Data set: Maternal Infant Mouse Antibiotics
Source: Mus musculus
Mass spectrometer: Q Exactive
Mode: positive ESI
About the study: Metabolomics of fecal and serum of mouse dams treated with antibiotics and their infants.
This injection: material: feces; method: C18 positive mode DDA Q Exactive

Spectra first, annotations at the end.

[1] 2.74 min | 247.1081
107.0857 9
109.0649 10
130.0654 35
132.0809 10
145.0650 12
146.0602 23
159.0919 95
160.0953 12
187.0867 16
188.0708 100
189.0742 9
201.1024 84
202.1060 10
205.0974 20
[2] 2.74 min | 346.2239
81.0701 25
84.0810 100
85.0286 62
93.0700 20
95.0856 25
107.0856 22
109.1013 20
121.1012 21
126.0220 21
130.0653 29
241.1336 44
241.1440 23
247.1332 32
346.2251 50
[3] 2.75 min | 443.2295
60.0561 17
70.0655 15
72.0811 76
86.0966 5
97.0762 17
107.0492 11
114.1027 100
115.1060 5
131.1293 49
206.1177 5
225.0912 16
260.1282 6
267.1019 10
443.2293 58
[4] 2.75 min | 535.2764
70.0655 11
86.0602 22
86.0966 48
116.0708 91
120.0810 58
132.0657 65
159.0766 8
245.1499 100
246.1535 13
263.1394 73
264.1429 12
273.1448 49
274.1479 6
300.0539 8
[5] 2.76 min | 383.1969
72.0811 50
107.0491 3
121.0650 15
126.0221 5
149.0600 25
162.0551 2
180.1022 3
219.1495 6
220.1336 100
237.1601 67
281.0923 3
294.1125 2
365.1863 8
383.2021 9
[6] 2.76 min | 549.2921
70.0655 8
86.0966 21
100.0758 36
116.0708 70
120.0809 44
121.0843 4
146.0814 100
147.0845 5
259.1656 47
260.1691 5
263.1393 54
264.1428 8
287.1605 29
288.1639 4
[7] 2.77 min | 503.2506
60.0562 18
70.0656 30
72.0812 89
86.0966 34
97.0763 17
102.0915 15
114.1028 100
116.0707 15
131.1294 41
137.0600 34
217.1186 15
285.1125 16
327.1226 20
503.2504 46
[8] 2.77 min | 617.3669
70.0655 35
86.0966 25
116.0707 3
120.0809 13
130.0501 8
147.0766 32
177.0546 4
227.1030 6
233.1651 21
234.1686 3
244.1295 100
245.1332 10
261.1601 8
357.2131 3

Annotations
1 (247.1081): [M+H]+ of C13H14N2O3. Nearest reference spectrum N-Acetyltryptophan, CC(=O)NC(Cc1c[nH]c2ccccc12)C(=O)O; the fit is partial, so an isomer is as likely.
Annotated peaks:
- 205.0974 = C11H13N2O2+ loss of C2H2O
- 201.1024 = C12H13N2O+ loss of CH2O2
- 188.0708 = C11H10NO2+ loss of C2H5NO
- 187.0867 = C11H11N2O+ loss of C2H4O2
- 159.0919 = C10H11N2+ loss of C3H4O3
- 146.0602 = C9H8NO+
- 132.0809 = C9H10N+
- 130.0654 = C9H8N+
2 (346.2239): [M+H]+ of CAR 10:1;O2, C17H31NO6 (rule-based lipid annotation).
Annotated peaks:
- 346.2251 = C17H32NO6+ precursor
- 247.1332 = C15H19O3+ loss of C2H13NO3
- 241.1440 = C13H21O4+
- 130.0653 = C9H8N+
- 109.1013 = C8H13+
- 107.0856 = C8H11+
- 95.0856 = C7H11+
- 93.0700 = C7H9+
- 85.0286 = C4H5O2+
- 84.0810 = C5H10N+
- 81.0701 = C6H9+
3 (443.2295): Ion C23H31N4O5+, likely [M+H]+ of C23H30N4O5; structure open. Estimated probability 0.99.
Annotated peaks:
- 443.2293 = C23H31N4O5+ precursor
- 267.1019 = C17H15O3+
- 260.1282 = C15H18NO3+
- 225.0912 = C15H13O2+
- 206.1177 = C12H16NO2+
- 131.1293 = C5H15N4+
- 114.1027 = C5H12N3+
- 107.0492 = C7H7O+
- 97.0762 = C5H9N2+
- 86.0966 = C5H12N+
- 72.0811 = C4H10N+
- 70.0655 = C4H8N+
4 (535.2764): Ion C26H39N4O8+, likely [M+H]+ of C26H38N4O8; structure open.
Annotated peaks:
- 273.1448 = C12H21N2O5+
- 263.1394 = C14H19N2O3+
- 245.1499 = C11H21N2O4+
- 159.0766 = C6H11N2O3+
- 132.0657 = C5H10NO3+
- 120.0810 = C8H10N+
- 116.0708 = C5H10NO2+
- 86.0966 = C5H12N+
- 86.0602 = C4H8NO+
- 70.0655 = C4H8N+
5 (383.1969): Ion C22H27N2O4+, likely [M+H]+ of C22H26N2O4; structure open. Estimated probability 0.98.
Annotated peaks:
- 365.1863 = C22H25N2O3+ loss of H2O
- 237.1601 = C13H21N2O2+
- 220.1336 = C13H18NO2+
- 219.1495 = C13H19N2O+
- 149.0600 = C9H9O2+
- 121.0650 = C8H9O+
- 72.0811 = C4H10N+
6 (549.2921): Composition C27H41N4O8+; not identified further. Likely class: Carboxylic acids and derivatives. Estimated probability 0.98.
Annotated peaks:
- 287.1605 = C13H23N2O5+
- 263.1393 = C14H19N2O3+
- 259.1656 = C12H23N2O4+
- 146.0814 = C6H12NO3+
- 120.0809 = C8H10N+
- 116.0708 = C5H10NO2+
- 100.0758 = C5H10NO+
- 86.0966 = C5H12N+
- 70.0655 = C4H8N+
7 (503.2506): Ion C25H35N4O7+, likely [M+H]+ of C25H34N4O7; structure open. Estimated probability 0.93.
Annotated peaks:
- 503.2504 = C25H35N4O7+ precursor
- 327.1226 = C19H19O5+
- 285.1125 = C17H17O4+
- 217.1186 = C9H17N2O4+
- 137.0600 = C8H9O2+
- 131.1294 = C5H15N4+
- 116.0707 = C5H10NO2+
- 114.1028 = C5H12N3+
- 102.0915 = C5H12NO+
- 97.0763 = C5H9N2+
- 86.0966 = C5H12N+
- 72.0812 = C4H10N+
- 70.0656 = C4H8N+
8 (617.3669): Composition C31H49N6O7+; not identified further. Likely class: Polypeptides.
Annotated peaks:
- 261.1601 = C15H21N2O2+
- 244.1295 = C10H18N3O4+
- 233.1651 = C14H21N2O+
- 227.1030 = C10H15N2O4+
- 147.0766 = C5H11N2O3+
- 130.0501 = C5H8NO3+
- 120.0809 = C8H10N+
- 86.0966 = C5H12N+
- 70.0655 = C4H8N+
